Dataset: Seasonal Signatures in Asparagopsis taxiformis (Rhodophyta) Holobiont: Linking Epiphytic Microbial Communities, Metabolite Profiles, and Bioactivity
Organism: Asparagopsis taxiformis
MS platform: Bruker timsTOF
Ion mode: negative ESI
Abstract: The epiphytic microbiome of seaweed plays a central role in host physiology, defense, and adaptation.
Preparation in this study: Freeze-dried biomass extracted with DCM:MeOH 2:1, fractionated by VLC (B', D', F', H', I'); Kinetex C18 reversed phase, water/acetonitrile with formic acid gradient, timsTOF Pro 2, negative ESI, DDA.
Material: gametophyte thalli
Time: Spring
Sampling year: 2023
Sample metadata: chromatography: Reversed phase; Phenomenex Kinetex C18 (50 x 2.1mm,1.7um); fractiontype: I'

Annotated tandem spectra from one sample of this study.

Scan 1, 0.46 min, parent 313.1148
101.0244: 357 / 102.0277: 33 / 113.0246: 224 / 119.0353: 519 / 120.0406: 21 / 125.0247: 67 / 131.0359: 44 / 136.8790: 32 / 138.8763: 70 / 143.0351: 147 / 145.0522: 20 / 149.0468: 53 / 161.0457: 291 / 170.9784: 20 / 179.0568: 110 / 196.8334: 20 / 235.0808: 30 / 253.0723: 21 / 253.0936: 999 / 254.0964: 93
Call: Ion C11H21O10-, likely [M+CH3COO]- of C9H18O8; structure open.
Chance of each structure for C9H18O8 [M+CH3COO]-: 3-(2,3-dihydroxypropoxy)-6-(hydroxymethyl)oxane-2,4,5-triol, OCC(O)COC1C(O)OC(CO)C(O)C1O 0.19 | OCC(O)COC1OC(CO)C(O)C(O)C1O 0.12 | 2-(alpha-galactosyl)glycerol, OCC(CO)OC1OC(CO)C(O)C(O)C1O 0.09 | 6-(2,3-dihydroxypropoxymethyl)oxane-2,3,4,5-tetrol, OCC(O)COCC1OC(O)C(O)C(O)C1O 0.03 | not listed 0.57
Peaks: 101.0244: C4H5O3- | 113.0246: C5H5O3- | 119.0353: C4H7O4- | 125.0247: C6H5O3- | 131.0359: C5H7O4- | 143.0351: C6H7O4- | 161.0457: C6H9O5- | 179.0568: C6H11O6- | 253.0936: C9H17O8- (loss of C2H4O2)

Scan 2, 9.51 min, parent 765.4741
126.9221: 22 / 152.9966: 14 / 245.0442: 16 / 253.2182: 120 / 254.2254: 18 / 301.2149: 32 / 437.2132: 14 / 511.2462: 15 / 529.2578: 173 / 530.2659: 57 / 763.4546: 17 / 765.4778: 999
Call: Tentative: PG 36:6 (C42H71O10P, [M-H]-). Sum composition; the individual chains are not resolved.
Peaks: 152.9966: C3H6O5P- | 245.0442: C6H14O8P- | 253.2182: C16H29O2- | 529.2578: C26H42O9P- | 765.4778: precursor

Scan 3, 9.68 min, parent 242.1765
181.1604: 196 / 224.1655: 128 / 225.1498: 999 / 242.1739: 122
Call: Ion C13H24NO3-, likely [M-H]- of C13H25NO3; structure open. Likely class: Fatty Acyls.
Chance of each structure for C13H25NO3 [M-H]-: 13-amino-13-oxotridecanoic acid, NC(=O)CCCCCCCCCCCC(=O)O (in silico) 0.17 | not listed 0.83
Peaks: 181.1604: C12H21O- (loss of CH3NO2) | 224.1655: C13H22NO2- (loss of H2O) | 225.1498: C13H21O3- (loss of NH3) | 242.1739: precursor

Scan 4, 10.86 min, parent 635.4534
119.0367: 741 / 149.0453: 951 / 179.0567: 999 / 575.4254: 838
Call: Ion formula C37H63O8-; adduct and structure open.
Peaks: 149.0453: C5H9O5- | 179.0567: C6H11O6-
